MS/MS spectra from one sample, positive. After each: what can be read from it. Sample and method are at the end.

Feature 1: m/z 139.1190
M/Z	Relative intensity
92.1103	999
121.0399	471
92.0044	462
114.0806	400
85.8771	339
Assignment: Unknown. Elutes at 1263 s. Collision energy 53.

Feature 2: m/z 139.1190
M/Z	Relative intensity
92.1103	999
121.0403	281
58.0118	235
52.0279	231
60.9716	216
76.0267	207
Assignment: No annotation. Elutes at 1286 s. Collision energy 53.

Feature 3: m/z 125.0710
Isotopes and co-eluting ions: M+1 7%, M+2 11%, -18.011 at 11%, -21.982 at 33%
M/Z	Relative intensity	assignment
125.0711	999	C6H9N2O+ precursor
84.0446	550	C4H6NO+ (C2H3N lost)
107.0607	316	C6H7N2+ (H2O lost)
56.0497	283	C3H6N+ (C3H3NO lost)
60.0569	273
112.9093	241
82.1010	218
Assignment: Tentative composition C6H9N2O+. (p = 0.89). Elutes at 1308 s. Collision energy 53.

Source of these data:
Sample origin: Mus musculus
Instrument: Thermo Q Exactive Orbitrap
This injection: dose: 3 µg per mouse; treatment: intracerebroventricular leptin; material: duodenum intestinal content; time: 4 h after injection; sample source: Intestinal content; chromatography: HILIC; Merck SeQuant ZIC-HILIC (150 x 2.1 mm, 5 µm)
Title: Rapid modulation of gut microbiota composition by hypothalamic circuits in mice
